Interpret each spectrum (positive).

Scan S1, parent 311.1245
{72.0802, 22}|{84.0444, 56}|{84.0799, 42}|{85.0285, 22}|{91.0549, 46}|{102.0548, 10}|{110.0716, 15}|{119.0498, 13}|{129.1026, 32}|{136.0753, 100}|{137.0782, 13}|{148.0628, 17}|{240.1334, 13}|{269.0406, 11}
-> C14H19N2O6+; most likely C14H18N2O6 as [M+H]+. No structure assigned. Likely class: Carboxylic acids and derivatives. Estimated probability 0.91. Eluted at 2.6 min.
Candidates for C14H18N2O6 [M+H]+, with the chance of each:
  tyrosylglutamic acid, NC(Cc1ccc(O)cc1)C(=O)NC(CCC(=O)O)C(=O)O, p=0.38
  alpha-Glutamyl-Tyrosine, NC(CCC(=O)O)C(=O)NC(Cc1ccc(O)cc1)C(=O)O, p=0.04
  Glutamyltyrosine, NC(CCC(=O)NC(Cc1ccc(O)cc1)C(=O)O)C(=O)O, p=0.03
  none of these, p=0.55
Annotated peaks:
  72.0802 C4H10N+
  84.0444 C4H6NO+
  84.0799 C5H10N+
  85.0285 C4H5O2+
  91.0549 C7H7+
  102.0548 C4H8NO2+
  119.0498 C8H7O+
  129.1026 C6H13N2O+
  136.0753 C8H10NO+
  148.0628 C8H8N2O+•

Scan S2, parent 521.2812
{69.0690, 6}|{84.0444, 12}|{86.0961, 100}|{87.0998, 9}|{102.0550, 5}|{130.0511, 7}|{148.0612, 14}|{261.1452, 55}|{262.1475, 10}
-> Ion formula C22H41N4O10+; adduct and structure open. Estimated probability 0.91. Eluted at 2.6 min.
Annotated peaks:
  69.0690 C5H9+
  84.0444 C4H6NO+
  86.0961 C5H12N+
  102.0550 C4H8NO2+
  148.0612 C5H10NO4+
  261.1452 C11H21N2O5+

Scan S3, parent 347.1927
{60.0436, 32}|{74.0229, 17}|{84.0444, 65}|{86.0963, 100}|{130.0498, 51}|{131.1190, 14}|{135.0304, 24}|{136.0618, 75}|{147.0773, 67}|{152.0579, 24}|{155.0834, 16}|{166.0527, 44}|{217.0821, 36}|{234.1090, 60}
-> C14H27N4O6+; most likely C14H26N4O6 as [M+H]+. No structure assigned. Estimated probability 0.98. Eluted at 2.7 min.
Annotated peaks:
  60.0436 C2H6NO+
  74.0229 C2H4NO2+
  84.0444 C4H6NO+
  86.0963 C5H12N+
  130.0498 C5H8NO3+
  131.1190 C6H15N2O+
  135.0304 C5H3N4O+
  147.0773 C5H11N2O3+
  152.0579 C7H8N2O2+•
  166.0527 C11H6N2+•
  217.0821 C8H13N2O5+
  234.1090 C8H16N3O5+

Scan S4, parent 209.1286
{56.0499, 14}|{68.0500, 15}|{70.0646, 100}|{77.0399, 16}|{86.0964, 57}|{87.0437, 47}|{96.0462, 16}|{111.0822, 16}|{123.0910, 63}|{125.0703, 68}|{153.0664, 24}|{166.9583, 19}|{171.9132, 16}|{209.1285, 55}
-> Ion formula C11H17N2O2+; adduct and structure open. Estimated probability 0.96. Eluted at 2.7 min.
Annotated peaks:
  56.0499 C3H6N+
  68.0500 C4H6N+
  70.0646 C4H8N+
  86.0964 C5H12N+
  87.0437 C4H7O2+
  123.0910 C7H11N2+
  125.0703 C6H9N2O+
  153.0664 C7H9N2O2+
  209.1285 C11H17N2O2+ (precursor)

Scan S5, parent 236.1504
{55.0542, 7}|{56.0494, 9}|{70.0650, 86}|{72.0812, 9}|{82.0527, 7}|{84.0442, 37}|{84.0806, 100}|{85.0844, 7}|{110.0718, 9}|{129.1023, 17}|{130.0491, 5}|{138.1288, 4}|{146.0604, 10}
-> Ion formula C11H18N5O+; adduct and structure open. This ion alone may not settle the call. Estimated probability 0.96. Eluted at 2.8 min.
Annotated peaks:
  55.0542 C4H7+
  56.0494 C3H6N+
  70.0650 C4H8N+
  72.0812 C4H10N+
  84.0442 C4H6NO+
  84.0806 C5H10N+
  110.0718 C5H8N3+
  129.1023 C6H13N2O+
  138.1288 C9H16N+
  146.0604 C9H8NO+

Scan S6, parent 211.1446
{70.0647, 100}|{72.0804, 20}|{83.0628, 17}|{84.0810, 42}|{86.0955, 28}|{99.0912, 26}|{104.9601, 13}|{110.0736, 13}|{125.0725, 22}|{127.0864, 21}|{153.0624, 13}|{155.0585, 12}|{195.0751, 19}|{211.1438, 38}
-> Ion formula C11H19N2O2+; adduct and structure open. Estimated probability 0.98. Eluted at 3.3 min.
Annotated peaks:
  70.0647 C4H8N+
  72.0804 C4H10N+
  84.0810 C5H10N+
  99.0912 C5H11N2+
  127.0864 C6H11N2O+
  211.1438 C11H19N2O2+ (precursor)

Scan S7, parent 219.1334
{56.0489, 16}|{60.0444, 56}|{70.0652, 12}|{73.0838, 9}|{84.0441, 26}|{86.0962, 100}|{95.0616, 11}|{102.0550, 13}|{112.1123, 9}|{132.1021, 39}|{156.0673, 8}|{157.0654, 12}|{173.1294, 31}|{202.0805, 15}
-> C9H19N2O4+; most likely C9H18N2O4 as [M+H]+. No structure assigned. Estimated probability 0.93. Eluted at 3.4 min.
Annotated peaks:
  56.0489 C3H6N+
  60.0444 C2H6NO+
  70.0652 C4H8N+
  84.0441 C4H6NO+
  86.0962 C5H12N+
  102.0550 C4H8NO2+
  112.1123 C7H14N+
  132.1021 C6H14NO2+
  173.1294 C8H17N2O2+

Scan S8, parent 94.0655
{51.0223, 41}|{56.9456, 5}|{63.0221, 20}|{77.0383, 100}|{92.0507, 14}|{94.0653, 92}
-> Ion formula C6H8N+; adduct and structure open. Estimated probability 1.00. Eluted at 3.6 min.
Annotated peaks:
  51.0223 C4H3+
  63.0221 C5H3+
  77.0383 C6H5+
  94.0653 C6H8N+ (precursor)

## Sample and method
Species: Pseudomonas aeruginosa
Mass spectrometer: timsTOF Pro
Strain: isolate F2059
Time: grown to OD600 about 2
Method: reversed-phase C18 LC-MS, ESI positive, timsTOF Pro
Extract: methanol
Material: bacterial cell pellet
Medium: LB medium
Data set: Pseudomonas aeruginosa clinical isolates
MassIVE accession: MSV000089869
